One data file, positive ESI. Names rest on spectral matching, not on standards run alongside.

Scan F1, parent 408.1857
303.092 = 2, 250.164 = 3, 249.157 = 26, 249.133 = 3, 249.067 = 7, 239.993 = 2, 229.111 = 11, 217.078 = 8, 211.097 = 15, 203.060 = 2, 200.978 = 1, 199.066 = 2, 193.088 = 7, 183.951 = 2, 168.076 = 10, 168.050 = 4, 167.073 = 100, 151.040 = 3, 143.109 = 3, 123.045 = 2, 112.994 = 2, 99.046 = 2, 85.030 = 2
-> Ion formula C17H30NO10+; adduct and structure open. (p = 1.00). Elutes at 56 s.
Peak assignments: m/z 167.073 C12H9N+•; m/z 211.097 C11H15O4+ loss of C6H15NO6

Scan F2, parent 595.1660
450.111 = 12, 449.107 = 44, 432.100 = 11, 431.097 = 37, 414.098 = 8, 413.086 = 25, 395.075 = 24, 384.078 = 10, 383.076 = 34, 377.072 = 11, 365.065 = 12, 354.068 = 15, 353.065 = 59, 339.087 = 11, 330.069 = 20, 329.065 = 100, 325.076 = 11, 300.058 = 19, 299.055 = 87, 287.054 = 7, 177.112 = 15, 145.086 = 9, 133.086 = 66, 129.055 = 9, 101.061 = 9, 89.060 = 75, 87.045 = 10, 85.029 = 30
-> Ion formula C27H31O15+; adduct and structure open. (p = 1.00). Elutes at 139 s.
Peak assignments: m/z 85.029 C4H5O2+; m/z 87.045 C4H7O2+; m/z 89.060 C4H9O2+; m/z 129.055 C6H9O3+; m/z 133.086 C6H13O3+; m/z 145.086 C7H13O3+; m/z 177.112 C8H17O4+; m/z 287.054 C15H11O6+; m/z 299.055 C16H11O6+; m/z 325.076 C11H17O11+; m/z 329.065 C17H13O7+; m/z 339.087 C19H15O6+; m/z 353.065 C19H13O7+; m/z 377.072 C14H17O12+; m/z 383.076 C20H15O8+; m/z 413.086 C21H17O9+ loss of C6H14O6; m/z 431.097 C21H19O10+ loss of C6H12O5; m/z 449.107 C21H21O11+ loss of C6H10O4

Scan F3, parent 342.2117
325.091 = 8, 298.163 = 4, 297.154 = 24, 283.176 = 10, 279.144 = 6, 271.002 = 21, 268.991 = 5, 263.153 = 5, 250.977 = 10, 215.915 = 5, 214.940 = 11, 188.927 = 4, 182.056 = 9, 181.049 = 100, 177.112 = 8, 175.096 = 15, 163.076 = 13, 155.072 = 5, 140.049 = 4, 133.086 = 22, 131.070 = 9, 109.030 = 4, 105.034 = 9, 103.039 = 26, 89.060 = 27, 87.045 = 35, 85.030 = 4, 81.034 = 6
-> Likely formula C14H28O8 ([M+NH4]+, ion C14H32NO8+). (p = 0.97). Elutes at 92 s.
Peak assignments: m/z 81.034 C5H5O+; m/z 87.045 C4H7O2+; m/z 89.060 C4H9O2+; m/z 103.039 C4H7O3+; m/z 105.034 C7H5O+; m/z 131.070 C6H11O3+; m/z 133.086 C6H13O3+; m/z 163.076 C10H11O2+ loss of C4H21NO6; m/z 175.096 C8H15O4+ loss of C6H17NO4; m/z 177.112 C8H17O4+ loss of C6H15NO4; m/z 181.049 C9H9O4+ loss of C5H23NO4; m/z 279.144 C12H23O7+ loss of C2H9NO; m/z 283.176 C12H27O7+ loss of C2H5NO; m/z 297.154 C12H25O8+ loss of C2H7N

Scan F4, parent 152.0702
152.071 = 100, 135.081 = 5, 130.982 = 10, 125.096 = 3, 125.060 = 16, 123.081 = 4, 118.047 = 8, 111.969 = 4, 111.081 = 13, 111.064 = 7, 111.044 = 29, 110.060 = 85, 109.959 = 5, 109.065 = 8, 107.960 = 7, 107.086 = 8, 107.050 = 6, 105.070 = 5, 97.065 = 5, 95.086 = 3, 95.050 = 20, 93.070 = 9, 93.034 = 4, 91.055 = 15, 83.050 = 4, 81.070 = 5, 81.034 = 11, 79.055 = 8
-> Ion formula C8H10NO2+; adduct and structure open. (p = 1.00). Elutes at 51 s.
Peak assignments: m/z 79.055 C6H7+ loss of C2H3NO2; m/z 81.034 C5H5O+ loss of C3H5NO; m/z 81.070 C6H9+ loss of C2HNO2; m/z 83.050 C5H7O+ loss of C3H3NO; m/z 91.055 C7H7+ loss of CH3NO2; m/z 93.034 C6H5O+ loss of C2H5NO; m/z 93.070 C7H9+ loss of CHNO2; m/z 95.050 C6H7O+ loss of C2H3NO; m/z 97.065 C6H9O+ loss of C2HNO; m/z 107.050 C7H7O+ loss of CH3NO; m/z 109.065 C7H9O+ loss of HNCO; m/z 110.060 C6H8NO+ loss of C2H2O; m/z 111.044 C6H7O2+ loss of C2H3N; m/z 125.060 C7H9O2+ loss of HCN; m/z 152.071 C8H10NO2+ precursor

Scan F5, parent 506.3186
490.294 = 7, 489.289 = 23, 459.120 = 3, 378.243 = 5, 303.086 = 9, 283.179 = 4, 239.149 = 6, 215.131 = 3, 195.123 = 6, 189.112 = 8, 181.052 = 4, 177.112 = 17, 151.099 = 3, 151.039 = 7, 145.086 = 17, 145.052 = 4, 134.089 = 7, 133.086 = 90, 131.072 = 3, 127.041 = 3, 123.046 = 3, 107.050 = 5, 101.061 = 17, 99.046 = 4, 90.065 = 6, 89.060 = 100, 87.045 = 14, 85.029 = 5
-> Likely formula C21H44O12 ([M+NH4]+, ion C21H48NO12+). (p = 0.98). Elutes at 130 s.
Peak assignments: m/z 85.029 C4H5O2+; m/z 89.060 C4H9O2+; m/z 107.050 C7H7O+; m/z 133.086 C6H13O3+; m/z 145.086 C7H13O3+; m/z 151.039 C8H7O3+; m/z 177.112 C8H17O4+; m/z 189.112 C9H17O4+; m/z 195.123 C8H19O5+; m/z 239.149 C10H23O6+; m/z 489.289 C21H45O12+ loss of NH3
Ranked candidates for C21H44O12 [M+NH4]+: OCCOCCOCCOCCOCCOCC(O)COCCOCCOCCOCCO (in silico) (0.06); OCCOCCOCCOCCOCCOCCOCC(O)COCCOCCOCCO (in silico) (0.06); something else (0.88)

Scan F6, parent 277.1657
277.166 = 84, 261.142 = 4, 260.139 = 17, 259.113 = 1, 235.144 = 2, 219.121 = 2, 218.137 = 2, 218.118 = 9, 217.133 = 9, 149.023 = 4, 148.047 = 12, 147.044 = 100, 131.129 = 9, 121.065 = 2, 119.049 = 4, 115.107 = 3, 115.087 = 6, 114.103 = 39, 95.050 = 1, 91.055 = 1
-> [M+H]+ of Coumaroyl agmatine (C14H20N4O2); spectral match. NC(N)=NCCCCNC(=O)C=Cc1ccc(O)cc1. Elutes at 86 s.
Peak assignments: m/z 91.055 C7H7+ benzyl/tropylium; m/z 114.103 C5H12N3+ from *CCCCN=C(N)N; m/z 115.087 C5H11N2O+ loss of C9H10N2O; m/z 119.049 C8H7O+ from *C=Cc1ccc(O)cc1; m/z 131.129 C5H15N4+ from *NCCCCN=C(N)N; m/z 147.044 C9H7O2+ coumaroyl acylium; m/z 217.133 C13H17N2O+ loss of CH4N2O; m/z 218.118 C13H16NO2+ from *CCCCNC(=O)C=Cc1ccc(O)cc1; m/z 235.144 C13H19N2O2+ loss of CH2N2; m/z 260.139 C14H18N3O2+ loss of NH3; m/z 277.166 C14H21N4O2+ precursor

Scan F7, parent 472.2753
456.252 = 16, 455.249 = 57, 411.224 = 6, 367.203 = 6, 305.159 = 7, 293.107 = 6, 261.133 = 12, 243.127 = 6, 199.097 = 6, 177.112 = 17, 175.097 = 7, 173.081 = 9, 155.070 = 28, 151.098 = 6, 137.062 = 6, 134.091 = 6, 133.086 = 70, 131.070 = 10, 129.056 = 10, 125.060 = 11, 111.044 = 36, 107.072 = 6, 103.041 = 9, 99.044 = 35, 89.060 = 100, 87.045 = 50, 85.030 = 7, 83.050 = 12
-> Likely formula C20H38O11 ([M+NH4]+, ion C20H42NO11+). (p = 0.95). Elutes at 127 s.
Peak assignments: m/z 83.050 C5H7O+; m/z 87.045 C4H7O2+; m/z 89.060 C4H9O2+; m/z 99.044 C5H7O2+; m/z 111.044 C6H7O2+; m/z 125.060 C7H9O2+; m/z 131.070 C6H11O3+; m/z 133.086 C6H13O3+; m/z 155.070 C8H11O3+; m/z 173.081 C8H13O4+; m/z 175.097 C8H15O4+; m/z 177.112 C8H17O4+; m/z 199.097 C10H15O4+; m/z 411.224 C18H35O10+ loss of C2H7NO; m/z 455.249 C20H39O11+ loss of NH3
Ranked candidates for C20H38O11 [M+NH4]+: OCCOCCOCCOCCOC1COC2C(OCCOCCOCCO)COC12 (in silico) (0.12); OCCOCCOCCOCCOC=COC=COCCOCCOCCOCCO (in silico) (0.03); something else (0.85)

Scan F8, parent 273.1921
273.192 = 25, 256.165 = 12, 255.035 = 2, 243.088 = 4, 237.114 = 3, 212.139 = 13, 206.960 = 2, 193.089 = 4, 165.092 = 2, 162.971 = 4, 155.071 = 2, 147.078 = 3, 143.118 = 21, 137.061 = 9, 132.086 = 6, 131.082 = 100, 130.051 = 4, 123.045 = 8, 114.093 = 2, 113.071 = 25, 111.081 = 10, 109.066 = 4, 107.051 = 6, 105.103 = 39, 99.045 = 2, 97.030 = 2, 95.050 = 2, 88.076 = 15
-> Likely formula C12H24N4O3 ([M+H]+, ion C12H25N4O3+). (p = 0.76). Elutes at 93 s.
Peak assignments: m/z 88.076 C4H10NO+ loss of C8H15N3O2; m/z 105.103 C4H13N2O+ loss of C8H12N2O2; m/z 111.081 C7H11O+ loss of C5H14N4O2; m/z 113.071 C5H9N2O+ loss of C7H16N2O2; m/z 123.045 C7H7O2+ loss of C5H18N4O; m/z 131.082 C5H11N2O2+ loss of C7H14N2O; m/z 143.118 C7H15N2O+ loss of C5H10N2O2; m/z 212.139 C10H18N3O2+ loss of C2H7NO; m/z 256.165 C12H22N3O3+ loss of NH3; m/z 273.192 C12H25N4O3+ precursor
Ranked candidates for C12H24N4O3 [M+H]+: CC(C)N(CCCN)C(=O)N1CC(N)C(C(=O)O)C1 (0.14); something else (0.86)

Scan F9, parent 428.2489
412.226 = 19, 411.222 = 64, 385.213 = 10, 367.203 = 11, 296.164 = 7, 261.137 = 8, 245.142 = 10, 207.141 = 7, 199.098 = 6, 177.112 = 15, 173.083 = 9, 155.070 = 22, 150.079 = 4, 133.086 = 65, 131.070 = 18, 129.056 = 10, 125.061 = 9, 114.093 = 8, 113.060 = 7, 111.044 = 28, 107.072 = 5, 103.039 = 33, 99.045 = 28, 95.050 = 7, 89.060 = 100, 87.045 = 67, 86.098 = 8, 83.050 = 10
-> Ion formula C18H38NO10+; adduct and structure open. (p = 0.99). Elutes at 120 s.
Peak assignments: m/z 87.045 C4H7O2+; m/z 89.060 C4H9O2+; m/z 99.045 C5H7O2+; m/z 103.039 C4H7O3+; m/z 111.044 C6H7O2+; m/z 113.060 C6H9O2+; m/z 131.070 C6H11O3+; m/z 133.086 C6H13O3+; m/z 155.070 C8H11O3+; m/z 177.112 C8H17O4+; m/z 411.222 C18H35O10+ loss of NH3

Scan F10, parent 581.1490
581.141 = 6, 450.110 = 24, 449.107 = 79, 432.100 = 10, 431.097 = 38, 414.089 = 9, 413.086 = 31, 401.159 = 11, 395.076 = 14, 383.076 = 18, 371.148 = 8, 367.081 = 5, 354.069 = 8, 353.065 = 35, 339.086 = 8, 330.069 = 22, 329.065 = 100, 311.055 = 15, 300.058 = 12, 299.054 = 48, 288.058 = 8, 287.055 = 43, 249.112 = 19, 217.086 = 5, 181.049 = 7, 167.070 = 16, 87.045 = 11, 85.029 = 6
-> Tentative: 2''-O-beta-D-Xylopyranosylorientin (C26H28O15, [M+H]+), O=c1cc(-c2ccc(O)c(O)c2)oc2c(C3OC(CO)C(O)C(O)C3OC3OCC(O)C(O)C3O)c(O)cc(O)c12, or a close isomer. Elutes at 140 s.
Peak assignments: m/z 287.055 C15H11O6+; m/z 299.054 C16H11O6+; m/z 311.055 C17H11O6+; m/z 329.065 C17H13O7+; m/z 339.086 C19H15O6+; m/z 353.065 C19H13O7+; m/z 367.081 C20H15O7+; m/z 383.076 C20H15O8+ loss of C6H14O7; m/z 413.086 C21H17O9+ loss of C5H12O6; m/z 431.097 C21H19O10+ loss of C5H10O5; m/z 449.107 C21H21O11+ loss of C5H8O4

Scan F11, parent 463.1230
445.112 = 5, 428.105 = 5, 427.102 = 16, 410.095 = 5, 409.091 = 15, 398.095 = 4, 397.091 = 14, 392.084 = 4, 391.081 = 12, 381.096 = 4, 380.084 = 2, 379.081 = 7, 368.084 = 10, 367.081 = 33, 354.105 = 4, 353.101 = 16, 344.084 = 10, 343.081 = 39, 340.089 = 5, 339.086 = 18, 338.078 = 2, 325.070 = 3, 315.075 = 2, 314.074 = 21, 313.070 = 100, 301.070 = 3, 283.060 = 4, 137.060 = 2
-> Ion formula C22H23O11+; adduct and structure open. Likely class: Flavonoids. (p = 1.00). Elutes at 142 s.
Peak assignments: m/z 313.070 C17H13O6+ loss of C5H10O5; m/z 339.086 C19H15O6+ loss of C3H8O5; m/z 343.081 C18H15O7+ loss of C4H8O4; m/z 353.101 C20H17O6+ loss of C2H6O5; m/z 367.081 C20H15O7+ loss of C2H8O4; m/z 379.081 C21H15O7+ loss of CH8O4; m/z 391.081 C22H15O7+ loss of H8O4; m/z 397.091 C21H17O8+ loss of CH6O3; m/z 409.091 C22H17O8+ loss of 3 H2O; m/z 427.102 C22H19O9+ loss of 2 H2O; m/z 445.112 C22H21O10+ loss of H2O

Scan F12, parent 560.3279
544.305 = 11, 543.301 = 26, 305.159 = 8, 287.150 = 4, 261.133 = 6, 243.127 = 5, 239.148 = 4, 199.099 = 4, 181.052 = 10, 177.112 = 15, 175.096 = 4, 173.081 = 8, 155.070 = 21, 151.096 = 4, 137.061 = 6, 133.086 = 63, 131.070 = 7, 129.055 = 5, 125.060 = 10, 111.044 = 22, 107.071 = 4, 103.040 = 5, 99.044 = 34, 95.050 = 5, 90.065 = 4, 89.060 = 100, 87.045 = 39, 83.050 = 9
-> Likely formula C24H46O13 ([M+NH4]+, ion C24H50NO13+). (p = 0.96). Elutes at 140 s.
Peak assignments: m/z 83.050 C5H7O+; m/z 87.045 C4H7O2+; m/z 89.060 C4H9O2+; m/z 95.050 C6H7O+; m/z 99.044 C5H7O2+; m/z 107.071 C4H11O3+; m/z 111.044 C6H7O2+; m/z 125.060 C7H9O2+; m/z 129.055 C6H9O3+; m/z 131.070 C6H11O3+; m/z 133.086 C6H13O3+; m/z 151.096 C6H15O4+; m/z 155.070 C8H11O3+; m/z 173.081 C8H13O4+; m/z 175.096 C8H15O4+; m/z 177.112 C8H17O4+; m/z 239.148 C10H23O6+; m/z 261.133 C12H21O6+; m/z 287.150 C14H23O6+; m/z 305.159 C14H25O7+; m/z 543.301 C24H47O13+ loss of NH3

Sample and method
Listed for the study as a whole: Homo sapiens, environmental samples
Mass spectrometer: Orbitrap (Q-Exactive)
Study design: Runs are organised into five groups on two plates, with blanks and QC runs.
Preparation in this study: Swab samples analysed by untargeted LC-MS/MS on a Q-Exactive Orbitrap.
Material: swab
